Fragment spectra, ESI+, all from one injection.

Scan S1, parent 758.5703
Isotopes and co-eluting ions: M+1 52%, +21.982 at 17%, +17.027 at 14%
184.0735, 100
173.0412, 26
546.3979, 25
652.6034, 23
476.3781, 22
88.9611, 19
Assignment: Lipid: PC 34:2 (C42H80NO8P, [M+H]+). Eluted at 111 s. Collision energy 30.
Annotated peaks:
  184.0735 C5H15NO4P+

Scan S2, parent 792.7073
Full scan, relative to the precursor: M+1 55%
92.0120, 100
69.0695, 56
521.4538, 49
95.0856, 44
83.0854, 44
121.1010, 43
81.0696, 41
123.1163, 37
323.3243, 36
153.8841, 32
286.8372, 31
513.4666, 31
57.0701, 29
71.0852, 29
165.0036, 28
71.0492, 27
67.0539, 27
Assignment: The ion is C49H94NO6+. Class: Glycerolipids. Eluted at 73 s. Collision energy 30.
Annotated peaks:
  57.0701 C4H9+
  67.0539 C5H7+
  69.0695 C5H9+
  71.0492 C4H7O+
  71.0852 C5H11+
  81.0696 C6H9+
  83.0854 C6H11+
  95.0856 C7H11+
  121.1010 C9H13+
  123.1163 C9H15+
  521.4538 C33H61O4+

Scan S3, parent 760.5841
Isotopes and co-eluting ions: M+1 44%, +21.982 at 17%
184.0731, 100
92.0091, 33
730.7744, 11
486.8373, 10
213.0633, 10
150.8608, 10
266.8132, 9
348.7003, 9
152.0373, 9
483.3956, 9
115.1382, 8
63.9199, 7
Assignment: [M+H]+ of PC 34:1, C42H82NO8P (rule-based lipid annotation). Only the total of carbons and double bonds is known. Eluted at 96 s. Collision energy 30.
Annotated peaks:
  184.0731 C5H15NO4P+
  483.3956 C29H56O3P+

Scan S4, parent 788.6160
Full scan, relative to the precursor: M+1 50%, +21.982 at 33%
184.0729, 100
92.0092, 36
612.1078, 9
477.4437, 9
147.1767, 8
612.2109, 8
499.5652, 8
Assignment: [M+H]+ of PC 36:1, C44H86NO8P (rule-based lipid annotation). Eluted at 71 s. Collision energy 30.
Annotated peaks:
  184.0729 C5H15NO4P+

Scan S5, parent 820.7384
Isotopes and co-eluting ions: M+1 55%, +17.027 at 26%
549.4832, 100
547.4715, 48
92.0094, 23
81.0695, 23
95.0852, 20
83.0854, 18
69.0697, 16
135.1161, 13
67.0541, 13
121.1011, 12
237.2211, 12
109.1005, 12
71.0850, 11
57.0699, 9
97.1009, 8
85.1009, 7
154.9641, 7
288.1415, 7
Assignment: Lipid: TG 48:2 (C51H94O6, [M+NH4]+). Only the total of carbons and double bonds is known. Eluted at 72 s. Collision energy 30.
Annotated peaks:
  57.0699 C4H9+
  67.0541 C5H7+
  69.0697 C5H9+
  71.0850 C5H11+
  81.0695 C6H9+
  83.0854 C6H11+
  85.1009 C6H13+
  95.0852 C7H11+
  97.1009 C7H13+
  109.1005 C8H13+
  121.1011 C9H13+
  135.1161 C10H15+
  237.2211 C16H29O+
  547.4715 C35H63O4+

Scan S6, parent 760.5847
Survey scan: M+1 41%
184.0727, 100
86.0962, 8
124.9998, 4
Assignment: PC 34:1, C42H82NO8P, [M+H]+; phosphatidylcholine by its class-specific fragments. Eluted at 76 s. Collision energy 30.
Annotated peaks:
  86.0962 C5H12N+
  184.0727 C5H15NO4P+

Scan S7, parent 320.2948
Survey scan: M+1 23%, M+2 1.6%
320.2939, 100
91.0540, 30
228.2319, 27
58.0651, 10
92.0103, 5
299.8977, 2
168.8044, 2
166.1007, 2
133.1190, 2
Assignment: Likely formula C21H38NO ([M]+, ion C21H38NO+). Class: Benzene and substituted derivatives. Eluted at 142 s. Collision energy 30.
Ranked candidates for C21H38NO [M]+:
  48% benzyl-(12-hydroxydodecyl)-dimethylazanium, C[N+](C)(CCCCCCCCCCCCO)Cc1ccccc1
  12% benzyl-(2-hydroxydodecyl)-dimethylazanium, CCCCCCCCCCC(O)C[N+](C)(C)Cc1ccccc1
  10% benzyl-(11-hydroxydodecyl)-dimethylazanium, CC(O)CCCCCCCCCC[N+](C)(C)Cc1ccccc1
  30% other
Annotated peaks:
  58.0651 C3H8N+
  91.0540 C7H7+
  228.2319 C14H30NO+ (C7H8 lost)
  320.2939 C21H38NO+ precursor

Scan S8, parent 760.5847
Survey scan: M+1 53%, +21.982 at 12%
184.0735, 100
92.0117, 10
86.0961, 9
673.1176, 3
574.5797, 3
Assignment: Lipid: PC 34:1 (C42H82NO8P, [M+H]+). Eluted at 69 s. Collision energy 30.
Annotated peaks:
  86.0961 C5H12N+
  184.0735 C5H15NO4P+

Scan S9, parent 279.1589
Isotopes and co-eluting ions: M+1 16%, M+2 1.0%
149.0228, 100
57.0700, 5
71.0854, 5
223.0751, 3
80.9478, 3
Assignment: The ion is C16H23O4+. Class: Benzene and substituted derivatives. Eluted at 76 s. Collision energy 30.
Annotated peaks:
  57.0700 C4H9+
  71.0854 C5H11+
  149.0228 C8H5O3+

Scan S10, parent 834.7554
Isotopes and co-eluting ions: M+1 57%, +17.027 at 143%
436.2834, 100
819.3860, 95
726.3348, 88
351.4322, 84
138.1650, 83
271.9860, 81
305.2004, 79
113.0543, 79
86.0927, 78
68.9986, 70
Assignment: No annotation. Eluted at 98 s. Collision energy 30.

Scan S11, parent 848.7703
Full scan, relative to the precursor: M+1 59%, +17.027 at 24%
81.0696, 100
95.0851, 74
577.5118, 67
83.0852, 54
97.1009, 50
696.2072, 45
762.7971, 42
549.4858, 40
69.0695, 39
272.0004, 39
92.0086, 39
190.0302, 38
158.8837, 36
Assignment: Tentative composition C53H102NO6+. Eluted at 108 s. Collision energy 30.
Annotated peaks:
  69.0695 C5H9+
  81.0696 C6H9+
  83.0852 C6H11+
  95.0851 C7H11+
  97.1009 C7H13+
  549.4858 C35H65O4+

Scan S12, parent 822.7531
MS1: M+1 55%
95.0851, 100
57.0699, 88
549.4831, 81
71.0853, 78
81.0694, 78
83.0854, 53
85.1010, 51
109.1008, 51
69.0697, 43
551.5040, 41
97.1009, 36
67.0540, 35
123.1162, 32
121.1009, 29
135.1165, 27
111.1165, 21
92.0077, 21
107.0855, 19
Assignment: [M+NH4]+ of TG 48:1, C51H96O6 (rule-based lipid annotation). Eluted at 74 s. Collision energy 30.
Annotated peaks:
  57.0699 C4H9+
  67.0540 C5H7+
  69.0697 C5H9+
  71.0853 C5H11+
  81.0694 C6H9+
  83.0854 C6H11+
  85.1010 C6H13+
  95.0851 C7H11+
  97.1009 C7H13+
  107.0855 C8H11+
  109.1008 C8H13+
  111.1165 C8H15+
  121.1009 C9H13+
  123.1162 C9H15+
  135.1165 C10H15+

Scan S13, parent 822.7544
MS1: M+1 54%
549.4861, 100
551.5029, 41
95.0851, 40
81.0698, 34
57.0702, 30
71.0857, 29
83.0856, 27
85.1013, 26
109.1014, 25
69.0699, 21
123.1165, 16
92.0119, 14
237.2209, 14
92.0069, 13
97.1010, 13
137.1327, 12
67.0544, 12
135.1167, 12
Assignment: [M+NH4]+ of TG 48:1, C51H96O6 (rule-based lipid annotation). Eluted at 81 s. Collision energy 30.
Annotated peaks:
  57.0702 C4H9+
  67.0544 C5H7+
  69.0699 C5H9+
  71.0857 C5H11+
  81.0698 C6H9+
  83.0856 C6H11+
  85.1013 C6H13+
  95.0851 C7H11+
  97.1010 C7H13+
  109.1014 C8H13+
  123.1165 C9H15+
  135.1167 C10H15+
  137.1327 C10H17+
  237.2209 C16H29O+
  549.4861 C35H65O4+
  551.5029 C35H67O4+

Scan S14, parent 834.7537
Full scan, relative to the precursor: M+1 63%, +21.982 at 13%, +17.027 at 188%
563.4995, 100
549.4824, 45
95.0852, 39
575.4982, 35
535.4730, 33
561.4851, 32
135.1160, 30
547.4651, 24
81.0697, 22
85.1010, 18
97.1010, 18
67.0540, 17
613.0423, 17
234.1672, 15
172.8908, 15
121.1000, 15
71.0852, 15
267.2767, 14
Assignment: triacylglycerol; TG 49:2; C52H96O6; [M+NH4]+. Sum composition; the individual chains are not resolved. Eluted at 66 s. Collision energy 30.
Annotated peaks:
  67.0540 C5H7+
  71.0852 C5H11+
  81.0697 C6H9+
  85.1010 C6H13+
  95.0852 C7H11+
  97.1010 C7H13+
  121.1000 C9H13+
  135.1160 C10H15+
  561.4851 C36H65O4+

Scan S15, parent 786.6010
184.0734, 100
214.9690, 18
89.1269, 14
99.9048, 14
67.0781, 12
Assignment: phosphatidylcholine; PC 36:2; C44H84NO8P; [M+H]+. Eluted at 107 s. Collision energy 30.
Annotated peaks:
  184.0734 C5H15NO4P+

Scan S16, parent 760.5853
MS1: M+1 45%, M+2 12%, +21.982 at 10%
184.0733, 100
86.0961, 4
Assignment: phosphatidylcholine; PC 34:1; C42H82NO8P; [M+H]+. Eluted at 113 s. Collision energy 30.
Annotated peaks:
  86.0961 C5H12N+
  184.0733 C5H15NO4P+

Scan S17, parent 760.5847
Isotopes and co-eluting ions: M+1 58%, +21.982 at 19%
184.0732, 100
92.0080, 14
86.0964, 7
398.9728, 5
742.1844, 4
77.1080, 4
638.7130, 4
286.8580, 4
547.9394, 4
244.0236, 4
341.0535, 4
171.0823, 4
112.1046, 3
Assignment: Lipid: PC 34:1 (C42H82NO8P, [M+H]+). Only the total of carbons and double bonds is known. Eluted at 90 s. Collision energy 30.
Annotated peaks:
  86.0964 C5H12N+
  184.0732 C5H15NO4P+

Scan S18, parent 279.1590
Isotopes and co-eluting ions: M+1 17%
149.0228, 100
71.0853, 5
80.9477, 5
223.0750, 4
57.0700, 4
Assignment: The ion is C16H23O4+. Class: Benzene and substituted derivatives. Eluted at 95 s. Collision energy 30.
Annotated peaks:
  71.0853 C5H11+
  149.0228 C8H5O3+

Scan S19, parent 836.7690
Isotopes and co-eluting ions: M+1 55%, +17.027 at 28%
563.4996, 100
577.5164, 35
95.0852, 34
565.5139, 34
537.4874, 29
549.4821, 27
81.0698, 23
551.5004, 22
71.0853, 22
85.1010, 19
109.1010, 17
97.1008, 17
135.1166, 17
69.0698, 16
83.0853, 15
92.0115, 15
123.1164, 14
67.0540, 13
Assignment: Lipid: TG 49:1 (C52H98O6, [M+NH4]+). Eluted at 68 s. Collision energy 30.
Annotated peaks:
  67.0540 C5H7+
  69.0698 C5H9+
  71.0853 C5H11+
  81.0698 C6H9+
  83.0853 C6H11+
  85.1010 C6H13+
  95.0852 C7H11+
  97.1008 C7H13+
  109.1010 C8H13+
  123.1164 C9H15+
  135.1166 C10H15+
  537.4874 C34H65O4+
  551.5004 C35H67O4+
  577.5164 C37H69O4+

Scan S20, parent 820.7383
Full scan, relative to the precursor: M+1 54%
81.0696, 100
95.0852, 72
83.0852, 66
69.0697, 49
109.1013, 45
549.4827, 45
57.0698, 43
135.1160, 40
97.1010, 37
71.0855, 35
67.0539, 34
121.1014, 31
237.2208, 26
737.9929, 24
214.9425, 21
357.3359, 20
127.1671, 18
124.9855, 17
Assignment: Tentative composition C51H98NO6+. Eluted at 85 s. Collision energy 30.
Annotated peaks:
  57.0698 C4H9+
  67.0539 C5H7+
  69.0697 C5H9+
  71.0855 C5H11+
  81.0696 C6H9+
  83.0852 C6H11+
  95.0852 C7H11+
  97.1010 C7H13+
  109.1013 C8H13+
  121.1014 C9H13+
  135.1160 C10H15+
  237.2208 C16H29O+
  357.3359 C22H45O3+

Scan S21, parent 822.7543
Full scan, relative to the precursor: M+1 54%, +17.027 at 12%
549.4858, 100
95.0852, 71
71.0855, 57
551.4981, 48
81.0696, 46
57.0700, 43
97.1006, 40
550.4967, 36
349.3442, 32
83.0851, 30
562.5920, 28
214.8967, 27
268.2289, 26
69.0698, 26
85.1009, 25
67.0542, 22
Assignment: The ion is C51H100NO6+. Class: Glycerolipids. Eluted at 88 s. Collision energy 30.
Annotated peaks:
  57.0700 C4H9+
  67.0542 C5H7+
  69.0698 C5H9+
  71.0855 C5H11+
  81.0696 C6H9+
  83.0851 C6H11+
  85.1009 C6H13+
  95.0852 C7H11+
  97.1006 C7H13+
  349.3442 C24H45O+
  549.4858 C35H65O4+
  562.5920 C38H76NO+

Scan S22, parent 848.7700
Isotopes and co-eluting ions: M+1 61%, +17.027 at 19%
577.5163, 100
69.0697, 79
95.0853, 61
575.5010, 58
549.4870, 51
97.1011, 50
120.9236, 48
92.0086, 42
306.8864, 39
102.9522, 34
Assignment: Level 3: TG 50:2 | C53H98O6 | [M+NH4]+. Eluted at 101 s. Collision energy 30.
Annotated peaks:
  69.0697 C5H9+
  95.0853 C7H11+
  97.1011 C7H13+
  549.4870 C35H65O4+
  575.5010 C37H67O4+
  577.5163 C37H69O4+

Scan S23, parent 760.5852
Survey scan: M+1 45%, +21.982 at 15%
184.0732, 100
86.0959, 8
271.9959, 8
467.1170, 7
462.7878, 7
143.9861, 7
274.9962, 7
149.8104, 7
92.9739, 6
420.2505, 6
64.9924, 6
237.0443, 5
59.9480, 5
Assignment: [M+H]+ of PC 34:1, C42H82NO8P (rule-based lipid annotation). Sum composition; the individual chains are not resolved. Eluted at 83 s. Collision energy 30.
Annotated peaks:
  86.0959 C5H12N+
  92.9739 CH2O3P+
  184.0732 C5H15NO4P+
  420.2505 C20H39NO6P+

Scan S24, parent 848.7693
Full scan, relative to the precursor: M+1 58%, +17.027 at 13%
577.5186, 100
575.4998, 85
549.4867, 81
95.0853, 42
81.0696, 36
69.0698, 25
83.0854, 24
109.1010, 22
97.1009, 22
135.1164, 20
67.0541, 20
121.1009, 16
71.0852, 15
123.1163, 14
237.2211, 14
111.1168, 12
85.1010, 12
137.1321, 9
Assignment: [M+NH4]+ of TG 50:2, C53H98O6 (rule-based lipid annotation). Only the total of carbons and double bonds is known. Eluted at 64 s. Collision energy 30.
Annotated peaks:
  67.0541 C5H7+
  69.0698 C5H9+
  71.0852 C5H11+
  81.0696 C6H9+
  83.0854 C6H11+
  85.1010 C6H13+
  95.0853 C7H11+
  97.1009 C7H13+
  109.1010 C8H13+
  111.1168 C8H15+
  121.1009 C9H13+
  123.1163 C9H15+
  135.1164 C10H15+
  137.1321 C10H17+
  237.2211 C16H29O+
  549.4867 C35H65O4+
  575.4998 C37H67O4+
  577.5186 C37H69O4+

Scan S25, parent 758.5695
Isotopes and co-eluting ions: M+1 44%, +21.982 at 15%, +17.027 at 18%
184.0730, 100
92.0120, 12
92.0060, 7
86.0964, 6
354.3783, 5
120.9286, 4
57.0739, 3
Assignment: Lipid: PC 34:2 (C42H80NO8P, [M+H]+). Eluted at 75 s. Collision energy 30.
Annotated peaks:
  86.0964 C5H12N+
  184.0730 C5H15NO4P+

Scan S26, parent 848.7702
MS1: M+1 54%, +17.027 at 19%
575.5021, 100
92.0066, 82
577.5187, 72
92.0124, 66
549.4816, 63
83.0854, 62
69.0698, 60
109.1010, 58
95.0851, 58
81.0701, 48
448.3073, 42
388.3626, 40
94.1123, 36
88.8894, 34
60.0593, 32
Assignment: The ion is C53H102NO6+. Class: Glycerolipids. Eluted at 94 s. Collision energy 30.
Annotated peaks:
  69.0698 C5H9+
  81.0701 C6H9+
  83.0854 C6H11+
  95.0851 C7H11+
  109.1010 C8H13+
  575.5021 C37H67O4+
  577.5187 C37H69O4+

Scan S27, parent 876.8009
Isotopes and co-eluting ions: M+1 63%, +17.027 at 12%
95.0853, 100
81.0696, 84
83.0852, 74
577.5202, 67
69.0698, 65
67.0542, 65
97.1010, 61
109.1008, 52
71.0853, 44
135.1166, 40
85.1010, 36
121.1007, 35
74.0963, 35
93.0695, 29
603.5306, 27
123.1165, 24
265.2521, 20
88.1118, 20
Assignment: The ion is C55H106NO6+. Eluted at 75 s. Collision energy 30.
Annotated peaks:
  67.0542 C5H7+
  69.0698 C5H9+
  71.0853 C5H11+
  81.0696 C6H9+
  83.0852 C6H11+
  85.1010 C6H13+
  93.0695 C7H9+
  95.0853 C7H11+
  97.1010 C7H13+
  109.1008 C8H13+
  121.1007 C9H13+
  123.1165 C9H15+
  135.1166 C10H15+
  265.2521 C18H33O+

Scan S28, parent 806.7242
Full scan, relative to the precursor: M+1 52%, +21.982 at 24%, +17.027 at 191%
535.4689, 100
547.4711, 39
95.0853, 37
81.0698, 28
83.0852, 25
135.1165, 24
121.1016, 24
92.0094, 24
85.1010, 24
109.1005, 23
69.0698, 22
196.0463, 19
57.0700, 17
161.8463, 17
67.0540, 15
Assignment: [M+NH4]+ of TG 47:2, C50H92O6 (rule-based lipid annotation). Eluted at 73 s. Collision energy 30.
Annotated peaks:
  57.0700 C4H9+
  67.0540 C5H7+
  69.0698 C5H9+
  81.0698 C6H9+
  83.0852 C6H11+
  85.1010 C6H13+
  95.0853 C7H11+
  109.1005 C8H13+
  121.1016 C9H13+
  135.1165 C10H15+
  535.4689 C34H63O4+
  547.4711 C35H63O4+

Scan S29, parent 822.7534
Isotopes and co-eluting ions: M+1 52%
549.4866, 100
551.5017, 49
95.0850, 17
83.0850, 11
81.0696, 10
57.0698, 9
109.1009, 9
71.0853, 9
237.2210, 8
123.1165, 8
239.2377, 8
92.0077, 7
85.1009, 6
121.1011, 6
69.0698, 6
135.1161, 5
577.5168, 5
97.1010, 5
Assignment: Lipid: TG 48:1 (C51H96O6, [M+NH4]+). Eluted at 68 s. Collision energy 30.
Annotated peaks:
  57.0698 C4H9+
  69.0698 C5H9+
  71.0853 C5H11+
  81.0696 C6H9+
  83.0850 C6H11+
  85.1009 C6H13+
  95.0850 C7H11+
  97.1010 C7H13+
  109.1009 C8H13+
  121.1011 C9H13+
  123.1165 C9H15+
  135.1161 C10H15+
  237.2210 C16H29O+
  549.4866 C35H65O4+
  551.5017 C35H67O4+
  577.5168 C37H69O4+

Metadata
Organism: Mus musculus
Acquired on: Thermo Q Exactive Orbitrap
Genotype: wild type
Strain: 3T3-L1
Material: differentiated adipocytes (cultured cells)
Time: 96 h
Dose: 100 uM
Treatment: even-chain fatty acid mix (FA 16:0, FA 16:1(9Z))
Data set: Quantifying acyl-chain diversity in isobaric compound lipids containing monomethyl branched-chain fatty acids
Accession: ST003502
